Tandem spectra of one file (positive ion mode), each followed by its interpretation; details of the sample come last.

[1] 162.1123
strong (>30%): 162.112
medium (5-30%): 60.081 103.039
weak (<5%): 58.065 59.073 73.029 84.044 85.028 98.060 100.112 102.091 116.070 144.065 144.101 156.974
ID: Ion formula C7H16NO3+; adduct and structure open. Likely class: Organonitrogen compounds. Elutes at 0.3 min.
Assigned peaks: 58.065 = C3H8N+ | 60.081 = C3H10N+ | 73.029 = C3H5O2+ | 85.028 = C4H5O2+ | 98.060 = C5H8NO+ | 102.091 = C5H12NO+ | 103.039 = C4H7O3+ | 116.070 = C5H10NO2+ | 144.101 = C7H14NO2+ | 162.112 = precursor

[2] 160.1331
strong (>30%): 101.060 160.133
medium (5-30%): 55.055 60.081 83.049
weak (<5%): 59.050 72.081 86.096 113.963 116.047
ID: Ion formula C8H18NO2+; adduct and structure open. Elutes at 0.4 min.
Assigned peaks: 55.055 = C4H7+ | 59.050 = C3H7O+ | 60.081 = C3H10N+ | 83.049 = C5H7O+ | 86.096 = C5H12N+ | 101.060 = C5H9O2+ | 160.133 = precursor

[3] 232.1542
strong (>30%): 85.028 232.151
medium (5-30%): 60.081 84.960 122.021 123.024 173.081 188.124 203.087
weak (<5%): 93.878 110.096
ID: acylcarnitine; CAR 4:0; C11H21NO4; [M+H]+. Branching and the place of the chain on the backbone are not determined. Elutes at 0.6 min.
Assigned peaks: 60.081 = C3H10N+ | 85.028 = C4H5O2+ | 110.096 = C7H12N+ | 173.081 = C8H13O4+

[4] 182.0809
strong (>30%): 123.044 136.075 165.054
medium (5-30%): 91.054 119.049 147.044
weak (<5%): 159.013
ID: C9H11NO3, seen as [M+H]+. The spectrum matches Tyrosine, NC(Cc1ccc(O)cc1)C(=O)O (MSI level 2). Class: Organic acids and derivatives / Carboxylic acids and derivatives. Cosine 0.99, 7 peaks. Elutes at 0.4 min.
Assigned peaks: 91.054 = C7H7+ | 119.049 = C8H7O+ | 123.044 = C7H7O2+ | 136.075 = C8H10NO+ | 147.044 = C9H7O2+ | 165.054 = C9H9O3+

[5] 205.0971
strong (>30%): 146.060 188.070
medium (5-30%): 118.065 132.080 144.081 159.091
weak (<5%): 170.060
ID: Level 2: Tryptophan | C11H12N2O2 | [M+H]+ | NC(Cc1c[nH]c2ccccc12)C(=O)O Ambiguous: O=C(O)CNCc1c[nH]c2ccccc12 fits too. (Organoheterocyclic compounds / Indoles and derivatives). Elutes at 0.8 min.
Assigned peaks: 118.065 = C8H8N+ | 132.080 = C9H10N+ | 144.081 = C10H10N+ | 146.060 = C9H8NO+ | 159.091 = C10H11N2+ | 170.060 = C11H8NO+ | 188.070 = C11H10NO2+

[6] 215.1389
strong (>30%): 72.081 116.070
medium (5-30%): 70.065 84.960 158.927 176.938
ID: C10H19N2O3+; most likely C10H18N2O3 as [M+H]+. No structure assigned. Likely class: Carboxylic acids and derivatives. Elutes at 0.6 min.
Structure candidates for C10H18N2O3 [M+H]+, most likely first: Valylproline, CC(C)C(N)C(=O)N1CCCC1C(=O)O, p=13% | 1-[(2S)-2-aminopentanoyl]pyrrolidine-2-carboxylic acid, CCCC(N)C(=O)N1CCCC1C(=O)O (in silico), p=5% | not listed, p=82%
Assigned peaks: 70.065 = C4H8N+ | 72.081 = C4H10N+ | 116.070 = C5H10NO2+

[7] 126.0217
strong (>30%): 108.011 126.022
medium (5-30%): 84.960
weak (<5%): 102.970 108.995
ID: [M+H]+ of C2H7NO3S: Taurine, NCCS(=O)(=O)O, or an isomer much like it. Likely class: Organic sulfonic acids and derivatives. Elutes at 0.3 min.
Structure candidates for C2H7NO3S [M+H]+, most likely first: Taurine, NCCS(=O)(=O)O, p=47% | not listed, p=53%
Assigned peaks: 108.011 = C2H6NO2S+ | 108.995 = C2H5O3S+ | 126.022 = precursor

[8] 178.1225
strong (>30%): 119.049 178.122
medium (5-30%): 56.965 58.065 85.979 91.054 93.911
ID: Ion formula C11H16NO+; adduct and structure open. Elutes at 1.1 min.
Structure candidates for C11H16NO [M]+, most likely first: (3-formylphenyl)methyl-trimethylazanium, C[N+](C)(C)Cc1cccc(C=O)c1, p=34% | (2-formylphenyl)methyl-trimethylazanium, C[N+](C)(C)Cc1ccccc1C=O, p=27% | trimethyl(phenacyl)azanium, C[N+](C)(C)CC(=O)c1ccccc1, p=16% | (4-formylphenyl)methyl-trimethylazanium, C[N+](C)(C)Cc1ccc(C=O)cc1, p=4% | not listed, p=19%
Assigned peaks: 58.065 = C3H8N+ | 91.054 = C7H7+ | 119.049 = C8H7O+ | 178.122 = precursor

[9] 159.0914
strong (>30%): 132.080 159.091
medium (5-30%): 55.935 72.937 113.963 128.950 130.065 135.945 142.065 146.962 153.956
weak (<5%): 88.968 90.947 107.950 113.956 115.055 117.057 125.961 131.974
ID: Ion formula C10H11N2+; adduct and structure open. Elutes at 0.9 min.
Assigned peaks: 115.055 = C9H7+ | 130.065 = C9H8N+ | 132.080 = C9H10N+ | 142.065 = C10H8N+ | 159.091 = precursor

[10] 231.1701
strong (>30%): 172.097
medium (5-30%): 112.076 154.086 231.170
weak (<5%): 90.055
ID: Ion formula C11H23N2O3+; adduct and structure open. Elutes at 0.4 min.
Assigned peaks: 90.055 = C3H8NO2+ | 112.076 = C6H10NO+ | 154.086 = C8H12NO2+ | 172.097 = C8H14NO3+ | 231.170 = precursor

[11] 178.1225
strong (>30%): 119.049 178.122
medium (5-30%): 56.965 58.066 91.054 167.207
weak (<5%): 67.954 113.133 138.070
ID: Ion formula C11H16NO+; adduct and structure open. Elutes at 2.1 min.
Structure candidates for C11H16NO [M]+, most likely first: (3-formylphenyl)methyl-trimethylazanium, C[N+](C)(C)Cc1cccc(C=O)c1, p=34% | (2-formylphenyl)methyl-trimethylazanium, C[N+](C)(C)Cc1ccccc1C=O, p=27% | trimethyl(phenacyl)azanium, C[N+](C)(C)CC(=O)c1ccccc1, p=16% | (4-formylphenyl)methyl-trimethylazanium, C[N+](C)(C)Cc1ccc(C=O)cc1, p=4% | not listed, p=19%
Assigned peaks: 58.066 = C3H8N+ | 91.054 = C7H7+ | 119.049 = C8H7O+ | 178.122 = precursor

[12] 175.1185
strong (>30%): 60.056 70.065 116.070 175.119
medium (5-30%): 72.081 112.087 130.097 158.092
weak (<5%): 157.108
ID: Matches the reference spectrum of Arginine. Formula C6H14N4O2, ion [M+H]+, structure OC(=O)C(N)CCCN=C(N)N. Regioisomers cannot be ruled out by MS2. Class: Carboxylic acids and derivatives. Elutes at 0.3 min.
Assigned peaks: 70.065 = C4H8N+ | 72.081 = C4H10N+ | 112.087 = C5H10N3+ | 116.070 = C5H10NO2+ (*CCCC(N)C(=O)O) | 130.097 = C5H12N3O+ | 157.108 = C6H13N4O+ | 158.092 = C6H12N3O2+ | 175.119 = precursor

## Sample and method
Source given for the study: environmental samples
Mass spectrometer: Q Exactive
Method: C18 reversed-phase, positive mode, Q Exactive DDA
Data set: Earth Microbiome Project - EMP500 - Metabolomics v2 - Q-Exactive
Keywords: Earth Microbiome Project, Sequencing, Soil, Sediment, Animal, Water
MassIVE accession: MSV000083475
